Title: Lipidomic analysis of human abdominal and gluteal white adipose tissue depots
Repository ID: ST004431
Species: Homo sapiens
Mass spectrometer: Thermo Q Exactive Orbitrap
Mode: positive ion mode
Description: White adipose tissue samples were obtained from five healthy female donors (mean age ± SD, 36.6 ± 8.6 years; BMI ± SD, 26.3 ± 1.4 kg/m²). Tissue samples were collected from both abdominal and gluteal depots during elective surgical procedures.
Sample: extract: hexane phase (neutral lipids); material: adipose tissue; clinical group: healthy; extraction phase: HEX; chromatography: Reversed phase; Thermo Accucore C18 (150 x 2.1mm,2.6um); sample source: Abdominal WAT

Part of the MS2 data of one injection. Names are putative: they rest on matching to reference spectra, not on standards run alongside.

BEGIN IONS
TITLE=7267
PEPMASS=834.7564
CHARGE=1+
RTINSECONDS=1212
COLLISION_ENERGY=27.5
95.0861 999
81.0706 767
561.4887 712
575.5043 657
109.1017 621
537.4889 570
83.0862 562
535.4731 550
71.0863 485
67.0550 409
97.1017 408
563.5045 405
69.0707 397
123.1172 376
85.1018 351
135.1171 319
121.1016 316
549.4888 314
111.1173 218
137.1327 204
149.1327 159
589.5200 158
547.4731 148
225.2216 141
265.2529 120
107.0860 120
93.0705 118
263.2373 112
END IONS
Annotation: Lipid: TG 49:2 (C52H96O6, [M+NH4]+). Only the total of carbons and double bonds is known.
Fragment ions: 589.5200 C38H69O4+; 575.5043 C37H67O4+; 563.5045 C36H67O4+; 561.4887 C36H65O4+; 549.4888 C35H65O4+; 547.4731 C35H63O4+; 537.4889 C34H65O4+; 535.4731 C34H63O4+; 265.2529 C18H33O+; 263.2373 C18H31O+; 225.2216 C15H29O+; 149.1327 C11H17+; 137.1327 C10H17+; 111.1173 C8H15+; 109.1017 C8H13+; 107.0860 C8H11+; 97.1017 C7H13+; 95.0861 C7H11+; 93.0705 C7H9+; 85.1018 C6H13+; 83.0862 C6H11+; 81.0706 C6H9+; 71.0863 C5H11+; 69.0707 C5H9+; 67.0550 C5H7+

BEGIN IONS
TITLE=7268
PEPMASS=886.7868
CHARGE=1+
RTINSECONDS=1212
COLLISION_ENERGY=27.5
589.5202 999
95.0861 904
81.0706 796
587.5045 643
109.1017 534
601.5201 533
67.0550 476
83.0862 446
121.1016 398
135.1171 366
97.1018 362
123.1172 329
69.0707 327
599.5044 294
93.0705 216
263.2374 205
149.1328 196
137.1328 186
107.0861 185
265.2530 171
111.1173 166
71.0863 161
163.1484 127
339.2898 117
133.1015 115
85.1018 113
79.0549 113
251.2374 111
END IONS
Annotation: triacylglycerol; TG 53:4; C56H100O6; [M+NH4]+.
Fragment ions: 601.5201 C39H69O4+; 599.5044 C39H67O4+; 589.5202 C38H69O4+; 587.5045 C38H67O4+; 339.2898 C21H39O3+; 265.2530 C18H33O+; 263.2374 C18H31O+; 251.2374 C17H31O+; 163.1484 C12H19+; 149.1328 C11H17+; 137.1328 C10H17+; 133.1015 C10H13+; 111.1173 C8H15+; 109.1017 C8H13+; 107.0861 C8H11+; 97.1018 C7H13+; 95.0861 C7H11+; 93.0705 C7H9+; 85.1018 C6H13+; 83.0862 C6H11+; 81.0706 C6H9+; 79.0549 C6H7+; 71.0863 C5H11+; 69.0707 C5H9+; 67.0550 C5H7+

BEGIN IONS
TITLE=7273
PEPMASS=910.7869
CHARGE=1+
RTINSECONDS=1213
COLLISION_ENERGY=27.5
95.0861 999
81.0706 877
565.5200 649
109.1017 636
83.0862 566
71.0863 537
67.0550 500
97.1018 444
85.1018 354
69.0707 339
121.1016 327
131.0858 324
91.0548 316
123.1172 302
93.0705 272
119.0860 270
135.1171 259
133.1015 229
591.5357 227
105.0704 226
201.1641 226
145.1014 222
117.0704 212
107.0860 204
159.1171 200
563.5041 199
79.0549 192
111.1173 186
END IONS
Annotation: [M+NH4]+ of TG 55:6, C58H100O6 (rule-based lipid annotation).
Fragment ions: 591.5357 C38H71O4+; 565.5200 C36H69O4+; 563.5041 C36H67O4+; 201.1641 C15H21+; 159.1171 C12H15+; 145.1014 C11H13+; 133.1015 C10H13+; 131.0858 C10H11+; 119.0860 C9H11+; 117.0704 C9H9+; 111.1173 C8H15+; 109.1017 C8H13+; 107.0860 C8H11+; 105.0704 C8H9+; 97.1018 C7H13+; 95.0861 C7H11+; 93.0705 C7H9+; 91.0548 C7H7+; 85.1018 C6H13+; 83.0862 C6H11+; 81.0706 C6H9+; 79.0549 C6H7+; 71.0863 C5H11+; 69.0707 C5H9+; 67.0550 C5H7+

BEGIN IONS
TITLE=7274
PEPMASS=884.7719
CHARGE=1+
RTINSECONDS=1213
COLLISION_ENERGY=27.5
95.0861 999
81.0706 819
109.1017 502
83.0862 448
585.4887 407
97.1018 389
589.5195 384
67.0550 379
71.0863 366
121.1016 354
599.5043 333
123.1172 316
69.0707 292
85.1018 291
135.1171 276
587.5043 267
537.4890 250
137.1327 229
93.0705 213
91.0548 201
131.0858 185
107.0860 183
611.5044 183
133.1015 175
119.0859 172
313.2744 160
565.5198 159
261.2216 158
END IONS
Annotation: triacylglycerol; TG 53:5; C56H98O6; [M+NH4]+. Sum composition; the individual chains are not resolved.
Fragment ions: 611.5044 C40H67O4+; 599.5043 C39H67O4+; 587.5043 C38H67O4+; 585.4887 C38H65O4+; 565.5198 C36H69O4+; 537.4890 C34H65O4+; 313.2744 C19H37O3+; 261.2216 C18H29O+; 137.1327 C10H17+; 133.1015 C10H13+; 131.0858 C10H11+; 119.0859 C9H11+; 109.1017 C8H13+; 107.0860 C8H11+; 97.1018 C7H13+; 95.0861 C7H11+; 93.0705 C7H9+; 91.0548 C7H7+; 85.1018 C6H13+; 83.0862 C6H11+; 81.0706 C6H9+; 71.0863 C5H11+; 69.0707 C5H9+; 67.0550 C5H7+

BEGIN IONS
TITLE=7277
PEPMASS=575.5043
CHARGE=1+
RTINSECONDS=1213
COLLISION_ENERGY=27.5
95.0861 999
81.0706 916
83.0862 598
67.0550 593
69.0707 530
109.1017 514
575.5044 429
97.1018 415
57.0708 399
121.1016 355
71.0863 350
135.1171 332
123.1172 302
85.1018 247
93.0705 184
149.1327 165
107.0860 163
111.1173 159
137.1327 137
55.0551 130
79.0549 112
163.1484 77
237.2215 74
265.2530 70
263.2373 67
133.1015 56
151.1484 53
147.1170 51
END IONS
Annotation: The ion is C37H67O4+. Likely class: Glycerolipids.
Fragment ions: 575.5044 precursor; 265.2530 C18H33O+; 263.2373 C18H31O+; 237.2215 C16H29O+; 163.1484 C12H19+; 151.1484 C11H19+; 149.1327 C11H17+; 147.1170 C11H15+; 137.1327 C10H17+; 133.1015 C10H13+; 111.1173 C8H15+; 109.1017 C8H13+; 107.0860 C8H11+; 97.1018 C7H13+; 95.0861 C7H11+; 93.0705 C7H9+; 85.1018 C6H13+; 83.0862 C6H11+; 81.0706 C6H9+; 79.0549 C6H7+; 71.0863 C5H11+; 69.0707 C5H9+; 67.0550 C5H7+; 57.0708 C4H9+; 55.0551 C4H7+

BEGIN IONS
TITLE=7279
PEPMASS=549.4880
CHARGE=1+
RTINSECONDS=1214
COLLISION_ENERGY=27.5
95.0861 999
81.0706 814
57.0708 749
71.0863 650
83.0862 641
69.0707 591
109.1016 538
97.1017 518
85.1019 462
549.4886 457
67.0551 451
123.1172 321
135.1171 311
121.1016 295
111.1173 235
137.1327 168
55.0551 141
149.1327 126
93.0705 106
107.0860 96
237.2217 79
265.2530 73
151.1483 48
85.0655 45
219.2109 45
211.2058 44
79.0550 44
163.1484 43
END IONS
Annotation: The ion is C35H65O4+.
Fragment ions: 549.4886 precursor; 265.2530 C18H33O+; 237.2217 C16H29O+; 219.2109 C16H27+; 211.2058 C14H27O+; 163.1484 C12H19+; 151.1483 C11H19+; 149.1327 C11H17+; 137.1327 C10H17+; 111.1173 C8H15+; 109.1016 C8H13+; 107.0860 C8H11+; 97.1017 C7H13+; 95.0861 C7H11+; 93.0705 C7H9+; 85.1019 C6H13+; 85.0655 C5H9O+; 83.0862 C6H11+; 81.0706 C6H9+; 79.0550 C6H7+; 71.0863 C5H11+; 69.0707 C5H9+; 67.0551 C5H7+; 57.0708 C4H9+; 55.0551 C4H7+

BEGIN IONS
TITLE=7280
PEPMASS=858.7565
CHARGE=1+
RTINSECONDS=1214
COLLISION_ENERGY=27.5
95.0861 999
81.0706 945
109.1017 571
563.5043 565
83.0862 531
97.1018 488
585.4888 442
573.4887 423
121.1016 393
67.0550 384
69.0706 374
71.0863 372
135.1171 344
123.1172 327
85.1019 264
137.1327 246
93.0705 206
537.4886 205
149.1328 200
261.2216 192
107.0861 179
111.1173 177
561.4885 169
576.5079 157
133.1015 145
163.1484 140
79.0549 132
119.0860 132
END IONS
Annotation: Lipid: TG 51:4 (C54H96O6, [M+NH4]+).
Fragment ions: 585.4888 C38H65O4+; 573.4887 C37H65O4+; 563.5043 C36H67O4+; 561.4885 C36H65O4+; 537.4886 C34H65O4+; 261.2216 C18H29O+; 163.1484 C12H19+; 149.1328 C11H17+; 137.1327 C10H17+; 133.1015 C10H13+; 119.0860 C9H11+; 111.1173 C8H15+; 109.1017 C8H13+; 107.0861 C8H11+; 97.1018 C7H13+; 95.0861 C7H11+; 93.0705 C7H9+; 85.1019 C6H13+; 83.0862 C6H11+; 81.0706 C6H9+; 79.0549 C6H7+; 71.0863 C5H11+; 69.0706 C5H9+; 67.0550 C5H7+

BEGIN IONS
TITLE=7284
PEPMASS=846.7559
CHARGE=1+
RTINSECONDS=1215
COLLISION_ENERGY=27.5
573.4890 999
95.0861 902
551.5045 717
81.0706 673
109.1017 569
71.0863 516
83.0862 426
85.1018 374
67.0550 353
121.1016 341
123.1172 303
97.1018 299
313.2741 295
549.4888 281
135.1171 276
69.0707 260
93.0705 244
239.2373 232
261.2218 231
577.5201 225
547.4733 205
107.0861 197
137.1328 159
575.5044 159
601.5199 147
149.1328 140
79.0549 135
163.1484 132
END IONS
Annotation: triacylglycerol; TG 50:3; C53H96O6; [M+NH4]+.
Fragment ions: 601.5199 C39H69O4+; 577.5201 C37H69O4+; 575.5044 C37H67O4+; 573.4890 C37H65O4+; 551.5045 C35H67O4+; 549.4888 C35H65O4+; 547.4733 C35H63O4+; 313.2741 C19H37O3+; 261.2218 C18H29O+; 239.2373 C16H31O+; 163.1484 C12H19+; 149.1328 C11H17+; 137.1328 C10H17+; 109.1017 C8H13+; 107.0861 C8H11+; 97.1018 C7H13+; 95.0861 C7H11+; 93.0705 C7H9+; 85.1018 C6H13+; 83.0862 C6H11+; 81.0706 C6H9+; 79.0549 C6H7+; 71.0863 C5H11+; 69.0707 C5H9+; 67.0550 C5H7+

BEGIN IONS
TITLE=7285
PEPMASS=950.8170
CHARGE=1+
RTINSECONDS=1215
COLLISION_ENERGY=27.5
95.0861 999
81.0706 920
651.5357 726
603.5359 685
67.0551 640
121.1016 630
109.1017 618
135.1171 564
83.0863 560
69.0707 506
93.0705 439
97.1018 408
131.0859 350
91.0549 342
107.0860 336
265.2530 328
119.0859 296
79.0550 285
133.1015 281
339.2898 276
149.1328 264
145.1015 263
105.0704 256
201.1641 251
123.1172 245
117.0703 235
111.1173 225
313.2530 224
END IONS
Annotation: triacylglycerol; TG 58:7; C61H104O6; [M+NH4]+.
Fragment ions: 651.5357 C43H71O4+; 603.5359 C39H71O4+; 339.2898 C21H39O3+; 313.2530 C22H33O+; 265.2530 C18H33O+; 201.1641 C15H21+; 149.1328 C11H17+; 145.1015 C11H13+; 133.1015 C10H13+; 131.0859 C10H11+; 119.0859 C9H11+; 117.0703 C9H9+; 111.1173 C8H15+; 109.1017 C8H13+; 107.0860 C8H11+; 105.0704 C8H9+; 97.1018 C7H13+; 95.0861 C7H11+; 93.0705 C7H9+; 91.0549 C7H7+; 83.0863 C6H11+; 81.0706 C6H9+; 79.0550 C6H7+; 69.0707 C5H9+; 67.0551 C5H7+

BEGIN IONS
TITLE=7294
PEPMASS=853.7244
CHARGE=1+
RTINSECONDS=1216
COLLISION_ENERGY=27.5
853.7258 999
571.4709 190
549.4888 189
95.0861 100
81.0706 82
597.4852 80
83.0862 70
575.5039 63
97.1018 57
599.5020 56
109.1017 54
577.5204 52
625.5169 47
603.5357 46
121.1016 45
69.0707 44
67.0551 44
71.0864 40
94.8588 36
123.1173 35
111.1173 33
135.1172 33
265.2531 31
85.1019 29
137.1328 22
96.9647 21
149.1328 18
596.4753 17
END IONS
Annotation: Likely formula C53H98O6 ([M+Na]+, ion C53H98NaO6+). Likely class: Glycerolipids.
Fragment ions: 853.7258 precursor; 599.5020 C37H68NaO4+; 575.5039 C35H68NaO4+; 571.4709 C35H64NaO4+; 265.2531 C18H33O+; 149.1328 C11H17+; 137.1328 C10H17+; 111.1173 C8H15+; 109.1017 C8H13+; 97.1018 C7H13+; 95.0861 C7H11+; 85.1019 C6H13+; 83.0862 C6H11+; 81.0706 C6H9+; 71.0864 C5H11+; 69.0707 C5H9+; 67.0551 C5H7+

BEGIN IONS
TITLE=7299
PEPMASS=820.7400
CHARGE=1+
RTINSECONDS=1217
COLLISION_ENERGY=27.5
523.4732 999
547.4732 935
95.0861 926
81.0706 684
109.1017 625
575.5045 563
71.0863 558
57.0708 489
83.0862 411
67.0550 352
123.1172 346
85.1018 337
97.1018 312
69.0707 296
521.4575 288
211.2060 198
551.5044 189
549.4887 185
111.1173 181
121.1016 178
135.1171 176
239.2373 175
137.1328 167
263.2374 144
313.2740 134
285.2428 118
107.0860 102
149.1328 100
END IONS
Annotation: Level 3: TG 48:2 | C51H94O6 | [M+NH4]+.
Fragment ions: 575.5045 C37H67O4+; 551.5044 C35H67O4+; 549.4887 C35H65O4+; 547.4732 C35H63O4+; 523.4732 C33H63O4+; 521.4575 C33H61O4+; 285.2428 C17H33O3+; 263.2374 C18H31O+; 239.2373 C16H31O+; 211.2060 C14H27O+; 149.1328 C11H17+; 137.1328 C10H17+; 111.1173 C8H15+; 109.1017 C8H13+; 107.0860 C8H11+; 97.1018 C7H13+; 95.0861 C7H11+; 85.1018 C6H13+; 83.0862 C6H11+; 81.0706 C6H9+; 71.0863 C5H11+; 69.0707 C5H9+; 67.0550 C5H7+; 57.0708 C4H9+

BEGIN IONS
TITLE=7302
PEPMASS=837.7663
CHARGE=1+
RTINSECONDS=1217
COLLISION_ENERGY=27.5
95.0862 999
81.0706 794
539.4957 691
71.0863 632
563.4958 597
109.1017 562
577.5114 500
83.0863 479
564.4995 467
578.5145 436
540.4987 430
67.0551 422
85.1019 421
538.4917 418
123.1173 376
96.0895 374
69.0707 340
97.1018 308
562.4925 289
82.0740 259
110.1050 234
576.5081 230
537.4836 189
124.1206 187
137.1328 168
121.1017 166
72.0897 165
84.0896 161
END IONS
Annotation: The ion is C51H101N2O6+. Another ion of the same compound would help confirm this.
Fragment ions: 577.5114 C36H67NO4+•; 564.4995 C35H66NO4+; 563.4958 C35H65NO4+•; 137.1328 C10H17+; 109.1017 C8H13+; 97.1018 C7H13+; 95.0862 C7H11+; 85.1019 C6H13+; 83.0863 C6H11+; 81.0706 C6H9+; 71.0863 C5H11+; 69.0707 C5H9+; 67.0551 C5H7+

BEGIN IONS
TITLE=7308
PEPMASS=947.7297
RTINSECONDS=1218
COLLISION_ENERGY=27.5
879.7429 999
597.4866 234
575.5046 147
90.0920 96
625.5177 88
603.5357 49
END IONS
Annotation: Not annotated.

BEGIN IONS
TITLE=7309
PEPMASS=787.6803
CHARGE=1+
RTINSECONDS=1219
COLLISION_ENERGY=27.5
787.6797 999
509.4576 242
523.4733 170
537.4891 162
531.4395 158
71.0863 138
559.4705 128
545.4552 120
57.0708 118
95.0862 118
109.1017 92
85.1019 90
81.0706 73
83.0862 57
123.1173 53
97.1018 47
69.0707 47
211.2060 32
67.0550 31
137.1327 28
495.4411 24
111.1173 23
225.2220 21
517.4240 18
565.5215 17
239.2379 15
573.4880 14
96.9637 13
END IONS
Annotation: Ion formula probably C48H92NaO6+.
Fragment ions: 787.6797 precursor; 573.4880 C35H66NaO4+; 559.4705 C34H64NaO4+; 545.4552 C33H62NaO4+; 531.4395 C32H60NaO4+; 517.4240 C31H58NaO4+; 495.4411 C29H60NaO4+; 239.2379 C16H31O+; 225.2220 C15H29O+; 211.2060 C14H27O+; 137.1327 C10H17+; 111.1173 C8H15+; 109.1017 C8H13+; 97.1018 C7H13+; 95.0862 C7H11+; 85.1019 C6H13+; 83.0862 C6H11+; 81.0706 C6H9+; 71.0863 C5H11+; 69.0707 C5H9+; 67.0550 C5H7+; 57.0708 C4H9+

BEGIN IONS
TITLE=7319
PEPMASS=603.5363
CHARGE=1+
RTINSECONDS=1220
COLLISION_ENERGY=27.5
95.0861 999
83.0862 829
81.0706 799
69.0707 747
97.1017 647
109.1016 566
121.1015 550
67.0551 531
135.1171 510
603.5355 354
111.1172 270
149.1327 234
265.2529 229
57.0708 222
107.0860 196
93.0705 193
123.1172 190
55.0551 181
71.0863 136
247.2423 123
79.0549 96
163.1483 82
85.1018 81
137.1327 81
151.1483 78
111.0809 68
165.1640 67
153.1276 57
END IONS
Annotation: The ion is C39H71O4+. Likely class: Glycerolipids.
Fragment ions: 603.5355 precursor; 265.2529 C18H33O+; 247.2423 C18H31+; 165.1640 C12H21+; 163.1483 C12H19+; 153.1276 C10H17O+; 151.1483 C11H19+; 149.1327 C11H17+; 137.1327 C10H17+; 111.1172 C8H15+; 111.0809 C7H11O+; 109.1016 C8H13+; 107.0860 C8H11+; 97.1017 C7H13+; 95.0861 C7H11+; 93.0705 C7H9+; 85.1018 C6H13+; 83.0862 C6H11+; 81.0706 C6H9+; 79.0549 C6H7+; 71.0863 C5H11+; 69.0707 C5H9+; 67.0551 C5H7+; 57.0708 C4H9+; 55.0551 C4H7+

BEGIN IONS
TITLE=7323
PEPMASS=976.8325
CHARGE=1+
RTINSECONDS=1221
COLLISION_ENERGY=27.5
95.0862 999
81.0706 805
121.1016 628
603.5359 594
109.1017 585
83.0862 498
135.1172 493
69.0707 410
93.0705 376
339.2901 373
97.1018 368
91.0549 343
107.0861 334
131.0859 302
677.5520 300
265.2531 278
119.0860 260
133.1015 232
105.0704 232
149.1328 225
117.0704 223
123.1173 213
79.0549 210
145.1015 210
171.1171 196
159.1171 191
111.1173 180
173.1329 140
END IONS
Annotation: Lipid: TG 60:8 (C63H106O6, [M+NH4]+).
Fragment ions: 677.5520 C45H73O4+; 603.5359 C39H71O4+; 339.2901 C21H39O3+; 265.2531 C18H33O+; 173.1329 C13H17+; 171.1171 C13H15+; 159.1171 C12H15+; 149.1328 C11H17+; 145.1015 C11H13+; 133.1015 C10H13+; 131.0859 C10H11+; 119.0860 C9H11+; 117.0704 C9H9+; 111.1173 C8H15+; 109.1017 C8H13+; 107.0861 C8H11+; 105.0704 C8H9+; 97.1018 C7H13+; 95.0862 C7H11+; 93.0705 C7H9+; 91.0549 C7H7+; 83.0862 C6H11+; 81.0706 C6H9+; 79.0549 C6H7+; 69.0707 C5H9+

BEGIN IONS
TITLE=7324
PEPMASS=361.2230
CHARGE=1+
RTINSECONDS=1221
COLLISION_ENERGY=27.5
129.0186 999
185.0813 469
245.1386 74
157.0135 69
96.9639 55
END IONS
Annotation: Tributyl citrate, C18H32O7, [M+H]+, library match (level 2). SMILES CCCCOC(=O)CC(O)(CC(=O)OCCCC)C(=O)OCCCC.
Fragment ions: 185.0813 C9H13O4+; 157.0135 C6H5O5+; 129.0186 C5H5O4+

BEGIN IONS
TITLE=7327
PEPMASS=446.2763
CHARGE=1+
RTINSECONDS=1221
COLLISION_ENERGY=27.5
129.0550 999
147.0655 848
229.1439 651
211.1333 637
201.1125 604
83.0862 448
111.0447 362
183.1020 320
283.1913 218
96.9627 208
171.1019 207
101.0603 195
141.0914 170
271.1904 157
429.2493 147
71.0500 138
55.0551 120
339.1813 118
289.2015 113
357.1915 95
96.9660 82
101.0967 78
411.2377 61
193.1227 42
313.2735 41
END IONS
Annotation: Likely formula C22H36O8 ([M+NH4]+, ion C22H40NO8+).
Fragment ions: 429.2493 C22H37O8+ (loss of NH3); 357.1915 C18H29O7+ (loss of C4H11NO); 289.2015 C15H29O5+; 283.1913 C16H27O4+; 229.1439 C12H21O4+; 211.1333 C12H19O3+; 201.1125 C10H17O4+; 193.1227 C12H17O2+; 183.1020 C10H15O3+; 171.1019 C9H15O3+; 147.0655 C6H11O4+; 141.0914 C8H13O2+; 129.0550 C6H9O3+; 111.0447 C6H7O2+; 101.0967 C6H13O+; 101.0603 C5H9O2+; 83.0862 C6H11+; 71.0500 C4H7O+; 55.0551 C4H7+
Ranked candidates for C22H36O8 [M+NH4]+: 9% O=C1CCCCC(=O)OCCCCOC(=O)CCCCC(=O)OCCCCCCO1 (in silico); 4% CC1(C)COC(=O)CCCCC(=O)OCC(C)(C)COC(=O)CCCCC(=O)OC1; 3% O=C1CCCCCCC(=O)OCCCCOC(=O)CCCCC(=O)OCCCCO1 (in silico); 84% something else

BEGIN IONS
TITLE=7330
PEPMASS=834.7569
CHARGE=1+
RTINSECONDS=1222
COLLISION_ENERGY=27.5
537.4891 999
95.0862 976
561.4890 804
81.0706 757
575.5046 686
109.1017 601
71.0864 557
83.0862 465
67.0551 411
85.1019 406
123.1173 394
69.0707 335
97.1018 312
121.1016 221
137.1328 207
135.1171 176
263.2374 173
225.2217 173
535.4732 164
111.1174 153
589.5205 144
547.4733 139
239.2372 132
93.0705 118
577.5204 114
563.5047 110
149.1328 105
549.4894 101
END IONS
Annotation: Level 3: TG 49:2 | C52H96O6 | [M+NH4]+. Sum composition; the individual chains are not resolved.
Fragment ions: 589.5205 C38H69O4+; 577.5204 C37H69O4+; 575.5046 C37H67O4+; 563.5047 C36H67O4+; 561.4890 C36H65O4+; 549.4894 C35H65O4+; 547.4733 C35H63O4+; 537.4891 C34H65O4+; 535.4732 C34H63O4+; 263.2374 C18H31O+; 239.2372 C16H31O+; 225.2217 C15H29O+; 149.1328 C11H17+; 137.1328 C10H17+; 111.1174 C8H15+; 109.1017 C8H13+; 97.1018 C7H13+; 95.0862 C7H11+; 93.0705 C7H9+; 85.1019 C6H13+; 83.0862 C6H11+; 81.0706 C6H9+; 71.0864 C5H11+; 69.0707 C5H9+; 67.0551 C5H7+

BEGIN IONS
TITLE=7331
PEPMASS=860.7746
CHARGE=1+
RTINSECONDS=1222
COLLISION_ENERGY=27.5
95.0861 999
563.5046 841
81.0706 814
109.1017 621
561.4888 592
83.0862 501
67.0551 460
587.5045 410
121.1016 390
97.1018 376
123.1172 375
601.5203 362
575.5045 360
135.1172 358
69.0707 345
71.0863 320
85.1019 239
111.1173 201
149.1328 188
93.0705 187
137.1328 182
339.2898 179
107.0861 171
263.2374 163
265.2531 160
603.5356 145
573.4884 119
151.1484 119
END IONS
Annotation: Lipid: TG 51:3 (C54H98O6, [M+NH4]+).
Fragment ions: 603.5356 C39H71O4+; 601.5203 C39H69O4+; 587.5045 C38H67O4+; 575.5045 C37H67O4+; 573.4884 C37H65O4+; 563.5046 C36H67O4+; 561.4888 C36H65O4+; 339.2898 C21H39O3+; 265.2531 C18H33O+; 263.2374 C18H31O+; 151.1484 C11H19+; 149.1328 C11H17+; 137.1328 C10H17+; 111.1173 C8H15+; 109.1017 C8H13+; 107.0861 C8H11+; 97.1018 C7H13+; 95.0861 C7H11+; 93.0705 C7H9+; 85.1019 C6H13+; 83.0862 C6H11+; 81.0706 C6H9+; 71.0863 C5H11+; 69.0707 C5H9+; 67.0551 C5H7+

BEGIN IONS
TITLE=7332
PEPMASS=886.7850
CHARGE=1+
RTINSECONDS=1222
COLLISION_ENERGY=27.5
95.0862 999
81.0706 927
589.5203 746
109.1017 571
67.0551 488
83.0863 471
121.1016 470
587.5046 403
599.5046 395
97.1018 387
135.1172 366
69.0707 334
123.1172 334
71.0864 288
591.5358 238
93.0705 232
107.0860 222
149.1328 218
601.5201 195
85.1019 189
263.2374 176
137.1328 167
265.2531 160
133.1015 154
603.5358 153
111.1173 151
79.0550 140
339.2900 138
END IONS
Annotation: triacylglycerol; TG 53:4; C56H100O6; [M+NH4]+.
Fragment ions: 603.5358 C39H71O4+; 601.5201 C39H69O4+; 599.5046 C39H67O4+; 591.5358 C38H71O4+; 589.5203 C38H69O4+; 587.5046 C38H67O4+; 339.2900 C21H39O3+; 265.2531 C18H33O+; 263.2374 C18H31O+; 149.1328 C11H17+; 137.1328 C10H17+; 133.1015 C10H13+; 111.1173 C8H15+; 109.1017 C8H13+; 107.0860 C8H11+; 97.1018 C7H13+; 95.0862 C7H11+; 93.0705 C7H9+; 85.1019 C6H13+; 83.0863 C6H11+; 81.0706 C6H9+; 79.0550 C6H7+; 71.0864 C5H11+; 69.0707 C5H9+; 67.0551 C5H7+

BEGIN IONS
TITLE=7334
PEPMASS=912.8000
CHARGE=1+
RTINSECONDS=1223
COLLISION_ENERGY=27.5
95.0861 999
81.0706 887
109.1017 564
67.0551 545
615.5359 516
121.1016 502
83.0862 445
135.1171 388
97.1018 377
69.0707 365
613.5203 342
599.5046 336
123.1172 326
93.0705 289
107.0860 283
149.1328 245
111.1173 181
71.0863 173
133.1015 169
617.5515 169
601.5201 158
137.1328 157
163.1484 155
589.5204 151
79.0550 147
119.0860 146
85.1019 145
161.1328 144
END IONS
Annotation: Lipid: TG 55:5 (C58H102O6, [M+NH4]+).
Fragment ions: 617.5515 C40H73O4+; 615.5359 C40H71O4+; 613.5203 C40H69O4+; 601.5201 C39H69O4+; 599.5046 C39H67O4+; 589.5204 C38H69O4+; 163.1484 C12H19+; 161.1328 C12H17+; 149.1328 C11H17+; 137.1328 C10H17+; 133.1015 C10H13+; 119.0860 C9H11+; 111.1173 C8H15+; 109.1017 C8H13+; 107.0860 C8H11+; 97.1018 C7H13+; 95.0861 C7H11+; 93.0705 C7H9+; 85.1019 C6H13+; 83.0862 C6H11+; 81.0706 C6H9+; 79.0550 C6H7+; 71.0863 C5H11+; 69.0707 C5H9+; 67.0551 C5H7+
